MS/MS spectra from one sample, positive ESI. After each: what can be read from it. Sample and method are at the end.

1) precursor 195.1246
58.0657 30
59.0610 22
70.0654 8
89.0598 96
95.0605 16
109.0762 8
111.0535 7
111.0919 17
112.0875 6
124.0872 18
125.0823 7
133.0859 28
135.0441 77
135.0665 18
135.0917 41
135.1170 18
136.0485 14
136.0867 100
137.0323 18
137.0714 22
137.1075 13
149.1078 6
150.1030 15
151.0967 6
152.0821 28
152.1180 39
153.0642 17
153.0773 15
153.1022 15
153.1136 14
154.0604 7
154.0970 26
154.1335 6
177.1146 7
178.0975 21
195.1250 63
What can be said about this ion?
Ion formula C9H15N4O+; adduct and structure open. Another ion of the same compound would help confirm this. Estimated probability 0.92. RT = 413 s.
Peaks:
58.0657: C3H8N+
59.0610: C2H7N2+
70.0654: C4H8N+
95.0605: C5H7N2+
109.0762: C6H9N2+ (C3H6N2O lost)
111.0919: C6H11N2+ (C3H4N2O lost)
112.0875: C5H10N3+ (C4H5NO lost)
124.0872: C6H10N3+ (C3H5NO lost)
125.0823: C5H9N4+ (C4H6O lost)
135.0665: C6H7N4+ (C3H8O lost)
135.0917: C8H11N2+ (CH4N2O lost)
136.0867: C7H10N3+ (C2H5NO lost)
137.0714: C7H9N2O+ (C2H6N2 lost)
137.1075: C8H13N2+ (CH2N2O lost)
150.1030: C8H12N3+ (CH3NO lost)
152.0821: C7H10N3O+ (C2H5N lost)
152.1180: C8H14N3+ (HNCO lost)
153.0773: C6H9N4O+ (C3H6 lost)
153.1022: C8H13N2O+ (CH2N2 lost)
153.1136: C7H13N4+ (C2H2O lost)
154.0970: C7H12N3O+ (C2H3N lost)
178.0975: C9H12N3O+ (NH3 lost)
195.1250: C9H15N4O+ (precursor)

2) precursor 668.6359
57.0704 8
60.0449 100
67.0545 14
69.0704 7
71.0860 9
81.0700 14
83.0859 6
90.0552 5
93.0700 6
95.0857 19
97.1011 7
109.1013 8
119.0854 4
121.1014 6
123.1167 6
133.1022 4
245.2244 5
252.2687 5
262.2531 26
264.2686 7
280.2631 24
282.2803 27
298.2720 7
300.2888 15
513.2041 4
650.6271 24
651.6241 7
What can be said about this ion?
The ion is best explained as C45H82NO2+. RT = 368 s.
Peaks:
57.0704: C4H9+
67.0545: C5H7+
69.0704: C5H9+
71.0860: C5H11+
81.0700: C6H9+
83.0859: C6H11+
93.0700: C7H9+
95.0857: C7H11+
97.1011: C7H13+
109.1013: C8H13+
119.0854: C9H11+
121.1014: C9H13+
123.1167: C9H15+
133.1022: C10H13+
252.2687: C17H34N+
262.2531: C18H32N+
264.2686: C18H34N+
280.2631: C18H34NO+
282.2803: C18H36NO+
300.2888: C18H38NO2+
650.6271: C45H80NO+ (H2O lost)

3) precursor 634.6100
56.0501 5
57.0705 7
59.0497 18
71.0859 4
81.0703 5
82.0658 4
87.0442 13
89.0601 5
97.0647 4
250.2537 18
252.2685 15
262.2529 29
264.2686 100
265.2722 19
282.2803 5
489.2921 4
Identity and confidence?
Level 3: Cer 18:1;O2/23:1 | C41H79NO3 | [M+H]+. Double-bond positions are not determined. RT = 378 s.
Peaks:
56.0501: C3H6N+
57.0705: C4H9+
59.0497: C3H7O+
71.0859: C5H11+
81.0703: C6H9+
82.0658: C5H8N+
87.0442: C4H7O2+
97.0647: C6H9O+
250.2537: C17H32N+
252.2685: C17H34N+
262.2529: C18H32N+
264.2686: C18H34N+
282.2803: C18H36NO+

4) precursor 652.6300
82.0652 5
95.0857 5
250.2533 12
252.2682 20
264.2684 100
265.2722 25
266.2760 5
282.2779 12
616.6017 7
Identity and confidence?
Likely formula C41H81NO4 ([M+H]+, ion C41H82NO4+). Likely class: Sphingolipids. Estimated probability 0.92. RT = 383 s.
Peaks:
82.0652: C5H8N+
95.0857: C7H11+
250.2533: C17H32N+
252.2682: C17H34N+
264.2684: C18H34N+
282.2779: C18H36NO+
616.6017: C41H78NO2+ (2 H2O lost)

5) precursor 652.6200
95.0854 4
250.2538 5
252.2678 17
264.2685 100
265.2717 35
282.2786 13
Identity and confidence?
Likely formula C41H81NO4 ([M+H]+, ion C41H82NO4+). Likely class: Sphingolipids. Estimated probability 0.95. RT = 372 s.
Peaks:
95.0854: C7H11+
250.2538: C17H32N+
252.2678: C17H34N+
264.2685: C18H34N+
282.2786: C18H36NO+

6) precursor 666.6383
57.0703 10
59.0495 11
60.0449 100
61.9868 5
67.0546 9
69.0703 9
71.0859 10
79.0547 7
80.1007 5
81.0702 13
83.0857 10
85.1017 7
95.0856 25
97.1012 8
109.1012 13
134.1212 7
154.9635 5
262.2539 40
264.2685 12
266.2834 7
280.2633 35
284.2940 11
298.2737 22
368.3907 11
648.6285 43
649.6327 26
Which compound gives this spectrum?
Likely formula C42H83NO4 ([M+H]+, ion C42H84NO4+). Estimated probability 0.95. RT = 373 s.
Peaks:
57.0703: C4H9+
59.0495: C3H7O+
60.0449: C2H6NO+
67.0546: C5H7+
69.0703: C5H9+
71.0859: C5H11+
79.0547: C6H7+
81.0702: C6H9+
83.0857: C6H11+
85.1017: C6H13+
95.0856: C7H11+
97.1012: C7H13+
109.1012: C8H13+
262.2539: C18H32N+
264.2685: C18H34N+
266.2834: C18H36N+
280.2633: C18H34NO+
284.2940: C18H38NO+
298.2737: C18H36NO2+
368.3907: C24H50NO+
648.6285: C42H82NO3+ (H2O lost)

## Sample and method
Sample origin: Homo sapiens
MS platform: Q Exactive
Extract: ethanol-water (9:1)
Method: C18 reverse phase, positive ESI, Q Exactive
Run type: standard
Tags: SEED, untargeted metabolomics, fecal
